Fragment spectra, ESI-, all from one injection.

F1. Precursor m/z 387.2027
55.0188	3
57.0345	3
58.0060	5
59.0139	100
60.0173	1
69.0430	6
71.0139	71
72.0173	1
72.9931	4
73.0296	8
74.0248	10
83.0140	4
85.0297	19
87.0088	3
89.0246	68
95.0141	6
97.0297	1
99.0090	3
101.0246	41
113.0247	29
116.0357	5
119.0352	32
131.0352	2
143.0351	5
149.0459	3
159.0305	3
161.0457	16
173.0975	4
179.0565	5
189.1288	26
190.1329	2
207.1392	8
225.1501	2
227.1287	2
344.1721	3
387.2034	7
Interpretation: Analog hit: 2-(6-hydroxy-2,6-dimethylocta-2,7-dienoxy)-6-(hydroxymethyl)oxane-3,4,5-triol | C=CC(C)(O)CCC=C(C)COC1OC(CO)C(O)C(O)C1O | [M-H]- | delta +56.0262 | +C3H4O. Likely C19H32O8, observed as [M-H]-. The link is tentative. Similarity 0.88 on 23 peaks. CE 27.5.
Assigned peaks: 55.0188 C3H3O- | 57.0345 C3H5O- | 59.0139 C2H3O2- | 71.0139 C3H3O2- | 72.9931 C2HO3- | 73.0296 C3H5O2- | 83.0140 C4H3O2- | 85.0297 C4H5O2- | 87.0088 C3H3O3- | 89.0246 C3H5O3- | 95.0141 C5H3O2- | 97.0297 C5H5O2- | 99.0090 C4H3O3- | 101.0246 C4H5O3- | 113.0247 C5H5O3- | 119.0352 C4H7O4- | 131.0352 C5H7O4- | 143.0351 C6H7O4- | 159.0305 C6H7O5- | 161.0457 C6H9O5- | 207.1392 C13H19O2- (loss of C6H12O6) | 225.1501 C13H21O3- (loss of C6H10O5) | 387.2034 C19H31O8- (precursor)

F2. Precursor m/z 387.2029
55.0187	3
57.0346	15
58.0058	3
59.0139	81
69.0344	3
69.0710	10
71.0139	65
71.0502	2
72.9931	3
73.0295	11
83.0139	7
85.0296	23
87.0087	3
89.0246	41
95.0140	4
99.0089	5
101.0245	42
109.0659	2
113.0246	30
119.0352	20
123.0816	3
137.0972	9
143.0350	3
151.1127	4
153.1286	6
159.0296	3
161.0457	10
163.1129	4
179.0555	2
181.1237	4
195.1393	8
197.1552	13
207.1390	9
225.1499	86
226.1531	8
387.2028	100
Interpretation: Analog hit: 2-(6-hydroxy-2,6-dimethylocta-2,7-dienoxy)-6-(hydroxymethyl)oxane-3,4,5-triol | C=CC(C)(O)CCC=C(C)COC1OC(CO)C(O)C(O)C1O | [M-H]- | delta +56.0262 | +C3H4O. So [M-H]- of C19H32O8. Treat the relationship as a lead only. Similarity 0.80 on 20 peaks. CE 27.5.
Assigned peaks: 55.0187 C3H3O- | 57.0346 C3H5O- | 59.0139 C2H3O2- | 69.0344 C4H5O- | 71.0139 C3H3O2- | 72.9931 C2HO3- | 73.0295 C3H5O2- | 83.0139 C4H3O2- | 85.0296 C4H5O2- | 87.0087 C3H3O3- | 89.0246 C3H5O3- | 95.0140 C5H3O2- | 99.0089 C4H3O3- | 101.0245 C4H5O3- | 113.0246 C5H5O3- | 119.0352 C4H7O4- | 143.0350 C6H7O4- | 151.1127 C10H15O- | 159.0296 C6H7O5- | 161.0457 C6H9O5- | 207.1390 C13H19O2- (loss of C6H12O6) | 225.1499 C13H21O3- (loss of C6H10O5) | 387.2028 C19H31O8- (precursor)

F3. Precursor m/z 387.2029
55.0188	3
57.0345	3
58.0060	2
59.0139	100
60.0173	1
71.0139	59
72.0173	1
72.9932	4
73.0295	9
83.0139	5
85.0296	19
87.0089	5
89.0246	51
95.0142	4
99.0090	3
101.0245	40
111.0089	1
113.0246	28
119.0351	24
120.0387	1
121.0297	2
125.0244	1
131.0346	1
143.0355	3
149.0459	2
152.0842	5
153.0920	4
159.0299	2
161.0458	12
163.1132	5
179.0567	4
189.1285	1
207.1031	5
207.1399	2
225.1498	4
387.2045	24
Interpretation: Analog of 2-(6-hydroxy-2,6-dimethylocta-2,7-dienoxy)-6-(hydroxymethyl)oxane-3,4,5-triol (C=CC(C)(O)CCC=C(C)COC1OC(CO)C(O)C(O)C1O); mass difference +56.0262, +C3H4O. That gives C19H32O8 ([M-H]-). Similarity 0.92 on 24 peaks. CE 27.5.
Assigned peaks: 55.0188 C3H3O- | 57.0345 C3H5O- | 59.0139 C2H3O2- | 71.0139 C3H3O2- | 72.9932 C2HO3- | 73.0295 C3H5O2- | 83.0139 C4H3O2- | 85.0296 C4H5O2- | 87.0089 C3H3O3- | 89.0246 C3H5O3- | 95.0142 C5H3O2- | 99.0090 C4H3O3- | 101.0245 C4H5O3- | 113.0246 C5H5O3- | 119.0351 C4H7O4- | 125.0244 C6H5O3- | 131.0346 C5H7O4- | 143.0355 C6H7O4- | 159.0299 C6H7O5- | 161.0458 C6H9O5- | 207.1399 C13H19O2- (loss of C6H12O6) | 225.1498 C13H21O3- (loss of C6H10O5) | 387.2045 C19H31O8- (precursor)

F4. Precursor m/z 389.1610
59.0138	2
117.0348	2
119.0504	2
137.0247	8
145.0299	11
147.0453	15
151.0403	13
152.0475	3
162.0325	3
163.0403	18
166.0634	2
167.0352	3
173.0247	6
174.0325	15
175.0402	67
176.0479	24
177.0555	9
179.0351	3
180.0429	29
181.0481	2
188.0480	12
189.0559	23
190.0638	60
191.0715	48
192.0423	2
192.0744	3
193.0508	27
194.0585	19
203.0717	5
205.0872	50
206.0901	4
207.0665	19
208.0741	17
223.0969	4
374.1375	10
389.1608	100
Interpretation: Likely formula C21H26O7 ([M-H]-, ion C21H25O7-). CE 27.5.
Assigned peaks: 137.0247 C7H5O3- | 145.0299 C9H5O2- | 147.0453 C9H7O2- | 151.0403 C8H7O3- | 163.0403 C9H7O3- | 167.0352 C8H7O4- | 174.0325 C10H6O3-• | 175.0402 C10H7O3- | 176.0479 C10H8O3-• | 177.0555 C10H9O3- | 179.0351 C9H7O4- | 180.0429 C9H8O4-• | 188.0480 C11H8O3-• | 189.0559 C11H9O3- | 190.0638 C11H10O3-• | 191.0715 C11H11O3- (loss of C10H14O4) | 193.0508 C10H9O4- (loss of C11H16O3) | 194.0585 C10H10O4-• | 203.0717 C12H11O3- (loss of C9H14O4) | 205.0872 C12H13O3- (loss of C9H12O4) | 207.0665 C11H11O4- (loss of C10H14O3) | 208.0741 C11H12O4-• | 374.1375 C20H22O7-• | 389.1608 C21H25O7- (precursor)

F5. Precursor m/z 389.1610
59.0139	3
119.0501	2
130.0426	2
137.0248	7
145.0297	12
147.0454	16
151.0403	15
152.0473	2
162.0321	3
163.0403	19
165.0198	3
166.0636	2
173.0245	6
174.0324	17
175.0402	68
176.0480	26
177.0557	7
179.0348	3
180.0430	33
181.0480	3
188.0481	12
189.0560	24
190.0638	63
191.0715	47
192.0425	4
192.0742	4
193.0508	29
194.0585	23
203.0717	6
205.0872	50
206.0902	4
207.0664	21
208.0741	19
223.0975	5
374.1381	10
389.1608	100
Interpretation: Likely formula C21H26O7 ([M-H]-, ion C21H25O7-). CE 27.5.
Assigned peaks: 59.0139 C2H3O2- | 137.0248 C7H5O3- | 145.0297 C9H5O2- | 147.0454 C9H7O2- | 151.0403 C8H7O3- | 163.0403 C9H7O3- | 165.0198 C8H5O4- | 174.0324 C10H6O3-• | 175.0402 C10H7O3- | 176.0480 C10H8O3-• | 177.0557 C10H9O3- | 179.0348 C9H7O4- | 180.0430 C9H8O4-• | 188.0481 C11H8O3-• | 189.0560 C11H9O3- | 190.0638 C11H10O3-• | 191.0715 C11H11O3- (loss of C10H14O4) | 193.0508 C10H9O4- (loss of C11H16O3) | 194.0585 C10H10O4-• | 203.0717 C12H11O3- (loss of C9H14O4) | 205.0872 C12H13O3- (loss of C9H12O4) | 207.0664 C11H11O4- (loss of C10H14O3) | 208.0741 C11H12O4-• | 223.0975 C12H15O4- (loss of C9H10O3) | 374.1381 C20H22O7-• | 389.1608 C21H25O7- (precursor)

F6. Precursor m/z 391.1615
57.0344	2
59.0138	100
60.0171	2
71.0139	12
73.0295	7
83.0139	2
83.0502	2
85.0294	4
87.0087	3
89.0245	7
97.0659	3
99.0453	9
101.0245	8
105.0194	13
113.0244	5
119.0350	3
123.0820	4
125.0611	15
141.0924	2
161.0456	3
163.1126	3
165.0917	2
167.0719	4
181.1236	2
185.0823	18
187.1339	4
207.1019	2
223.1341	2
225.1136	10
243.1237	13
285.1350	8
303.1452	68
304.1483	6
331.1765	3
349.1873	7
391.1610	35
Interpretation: Ion formula C17H27O10-; adduct and structure open. CE 27.5.
Assigned peaks: 59.0138 C2H3O2- | 71.0139 C3H3O2- | 73.0295 C3H5O2- | 89.0245 C3H5O3- | 99.0453 C5H7O2- | 101.0245 C4H5O3- | 105.0194 C3H5O4- | 113.0244 C5H5O3- | 123.0820 C8H11O- | 125.0611 C7H9O2- | 167.0719 C9H11O3- | 185.0823 C9H13O4- | 187.1339 C10H19O3- | 225.1136 C12H17O4- (loss of C5H10O6) | 243.1237 C12H19O5- (loss of C5H8O5) | 285.1350 C14H21O6- (loss of C3H6O4) | 303.1452 C14H23O7- (loss of C3H4O3) | 391.1610 C17H27O10- (precursor)

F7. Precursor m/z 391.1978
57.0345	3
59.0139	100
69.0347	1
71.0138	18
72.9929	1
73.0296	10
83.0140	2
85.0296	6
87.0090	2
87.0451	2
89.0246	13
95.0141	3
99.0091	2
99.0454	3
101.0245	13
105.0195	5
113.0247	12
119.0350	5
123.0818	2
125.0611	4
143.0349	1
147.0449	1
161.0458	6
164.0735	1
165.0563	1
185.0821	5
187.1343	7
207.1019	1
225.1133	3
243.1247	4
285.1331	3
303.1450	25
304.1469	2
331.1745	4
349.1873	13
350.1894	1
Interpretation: Likely formula C18H32O9 ([M-H]-, ion C18H31O9-). Likely class: Prenol lipids. CE 27.5.
Assigned peaks: 59.0139 C2H3O2- | 71.0138 C3H3O2- | 73.0296 C3H5O2- | 85.0296 C4H5O2- | 89.0246 C3H5O3- | 101.0245 C4H5O3- | 105.0195 C3H5O4- | 113.0247 C5H5O3- | 119.0350 C4H7O4- | 125.0611 C7H9O2- | 161.0458 C6H9O5- | 185.0821 C9H13O4- | 187.1343 C10H19O3- | 243.1247 C12H19O5- (loss of C6H12O4) | 303.1450 C14H23O7- (loss of C4H8O2) | 349.1873 C16H29O8- (loss of C2H2O)

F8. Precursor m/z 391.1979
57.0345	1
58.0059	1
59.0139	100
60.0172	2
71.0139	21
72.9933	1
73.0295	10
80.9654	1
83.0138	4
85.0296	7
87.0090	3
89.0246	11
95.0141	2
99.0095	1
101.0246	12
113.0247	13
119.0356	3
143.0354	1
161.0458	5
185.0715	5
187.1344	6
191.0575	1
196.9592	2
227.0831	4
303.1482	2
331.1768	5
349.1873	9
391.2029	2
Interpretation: Likely formula C18H32O9 ([M-H]-, ion C18H31O9-). CE 27.5.
Assigned peaks: 59.0139 C2H3O2- | 71.0139 C3H3O2- | 73.0295 C3H5O2- | 85.0296 C4H5O2- | 89.0246 C3H5O3- | 101.0246 C4H5O3- | 113.0247 C5H5O3- | 161.0458 C6H9O5- | 187.1344 C10H19O3- | 331.1768 C16H27O7- (loss of C2H4O2) | 349.1873 C16H29O8- (loss of C2H2O) | 391.2029 C18H31O9- (precursor)

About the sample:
Organism listed for the study: Platycodon grandiflorus
Mass spectrometer: Q Exactive
Title: Reference metabolome of Platycodon grandiflorus, several tissues, redundant spectra removed
